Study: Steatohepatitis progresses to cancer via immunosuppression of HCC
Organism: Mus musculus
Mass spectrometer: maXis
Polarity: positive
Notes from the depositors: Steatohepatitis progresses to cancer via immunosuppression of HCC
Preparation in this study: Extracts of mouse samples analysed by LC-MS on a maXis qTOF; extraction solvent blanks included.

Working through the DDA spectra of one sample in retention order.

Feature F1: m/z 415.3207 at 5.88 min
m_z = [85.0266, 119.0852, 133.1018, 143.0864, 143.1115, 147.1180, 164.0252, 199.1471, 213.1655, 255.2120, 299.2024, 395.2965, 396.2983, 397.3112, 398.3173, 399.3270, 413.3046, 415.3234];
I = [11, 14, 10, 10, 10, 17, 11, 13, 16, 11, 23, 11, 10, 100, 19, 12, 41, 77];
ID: Composition C27H43O3+; not identified further. Likely class: Steroids and steroid derivatives.
Peak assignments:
415.3234 = C27H43O3+ (precursor)
397.3112 = C27H41O2+
299.2024 = C20H27O2+
255.2120 = C19H27+
199.1471 = C15H19+
143.0864 = C11H11+
133.1018 = C10H13+
119.0852 = C9H11+

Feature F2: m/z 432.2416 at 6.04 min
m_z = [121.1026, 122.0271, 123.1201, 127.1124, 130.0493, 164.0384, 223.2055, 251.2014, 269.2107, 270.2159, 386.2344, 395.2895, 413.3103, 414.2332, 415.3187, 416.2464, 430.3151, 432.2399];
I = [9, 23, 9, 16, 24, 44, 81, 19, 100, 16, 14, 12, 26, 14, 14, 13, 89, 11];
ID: C21H38NO6S+; most likely C21H37NO6S as [M+H]+. No structure assigned.
Peak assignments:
432.2399 = C21H38NO6S+ (precursor)
414.2332 = C21H36NO5S+
386.2344 = C20H36NO4S+
269.2107 = C16H29O3+
251.2014 = C16H27O2+
223.2055 = C15H27O+
164.0384 = C5H10NO3S+
130.0493 = C5H8NO3+
127.1124 = C8H15O+
122.0271 = C3H8NO2S+

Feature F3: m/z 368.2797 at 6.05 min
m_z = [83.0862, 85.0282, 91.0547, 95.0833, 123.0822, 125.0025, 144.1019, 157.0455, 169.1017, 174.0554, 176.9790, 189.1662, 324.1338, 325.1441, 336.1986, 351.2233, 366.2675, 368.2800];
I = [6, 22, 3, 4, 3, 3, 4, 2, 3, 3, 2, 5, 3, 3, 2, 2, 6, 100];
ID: Composition C21H38NO4+; not identified further. Likely class: Fatty Acyls.
Peak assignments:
368.2800 = C21H38NO4+ (precursor)
169.1017 = C13H13+
144.1019 = C7H14NO2+
91.0547 = C7H7+
85.0282 = C4H5O2+
83.0862 = C6H11+

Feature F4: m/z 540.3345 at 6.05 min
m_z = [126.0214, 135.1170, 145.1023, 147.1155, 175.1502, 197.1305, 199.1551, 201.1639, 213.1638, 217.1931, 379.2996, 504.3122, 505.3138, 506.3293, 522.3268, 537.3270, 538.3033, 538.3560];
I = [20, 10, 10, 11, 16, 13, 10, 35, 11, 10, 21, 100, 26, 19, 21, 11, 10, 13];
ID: Composition C29H50NO6S+; not identified further.
Peak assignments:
522.3268 = C29H48NO5S+
504.3122 = C29H46NO4S+
379.2996 = C27H39O+
213.1638 = C16H21+
201.1639 = C15H21+
135.1170 = C10H15+
126.0214 = C2H8NO3S+

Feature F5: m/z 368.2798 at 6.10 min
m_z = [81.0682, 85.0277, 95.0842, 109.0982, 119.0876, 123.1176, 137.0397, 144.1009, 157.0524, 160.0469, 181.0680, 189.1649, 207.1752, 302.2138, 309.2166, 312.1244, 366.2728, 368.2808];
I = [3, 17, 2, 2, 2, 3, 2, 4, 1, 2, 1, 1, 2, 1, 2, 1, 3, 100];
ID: Composition C21H38NO4+; not identified further. Likely class: Fatty Acyls.
Peak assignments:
368.2808 = C21H38NO4+ (precursor)
207.1752 = C14H23O+
189.1649 = C14H21+
123.1176 = C9H15+
85.0277 = C4H5O2+

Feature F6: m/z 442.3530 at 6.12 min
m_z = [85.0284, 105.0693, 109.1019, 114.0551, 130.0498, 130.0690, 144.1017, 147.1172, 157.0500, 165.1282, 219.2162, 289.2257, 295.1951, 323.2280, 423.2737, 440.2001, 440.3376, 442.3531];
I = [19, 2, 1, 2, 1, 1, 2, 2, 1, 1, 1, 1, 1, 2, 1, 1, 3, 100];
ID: Level 3: CAR 18:1;O | C25H47NO5 | [M+H]+.
Peak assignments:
442.3531 = C25H48NO5+ (precursor)
165.1282 = C11H17O+
157.0500 = C7H9O4+
147.1172 = C11H15+
144.1017 = C7H14NO2+
130.0498 = C5H8NO3+
114.0551 = C5H8NO2+
109.1019 = C8H13+
105.0693 = C8H9+
85.0284 = C4H5O2+

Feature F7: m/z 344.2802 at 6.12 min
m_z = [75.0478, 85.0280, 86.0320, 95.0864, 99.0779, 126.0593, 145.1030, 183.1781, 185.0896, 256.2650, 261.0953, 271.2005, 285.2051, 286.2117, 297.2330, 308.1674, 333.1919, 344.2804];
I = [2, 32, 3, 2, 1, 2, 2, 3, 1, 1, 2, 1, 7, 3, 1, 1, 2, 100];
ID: Composition C19H38NO4+; not identified further.
Peak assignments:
344.2804 = C19H38NO4+ (precursor)
285.2051 = C16H29O4+
95.0864 = C7H11+
85.0280 = C4H5O2+

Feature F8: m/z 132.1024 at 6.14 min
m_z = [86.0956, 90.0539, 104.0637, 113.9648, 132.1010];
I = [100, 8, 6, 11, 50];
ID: C6H14NO2+; most likely C6H13NO2 as [M+H]+. No structure assigned.
Peak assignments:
132.1010 = C6H14NO2+ (precursor)
86.0956 = C5H12N+
Chance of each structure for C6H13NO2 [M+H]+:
Leucine, CC(C)CC(N)C(=O)O, p=0.50
2-(propylamino)propanoic acid, CCCNC(C)C(=O)O, p=0.04
2-(propan-2-ylamino)propanoic acid, CC(C)NC(C)C(=O)O, p=0.04
something else, p=0.42
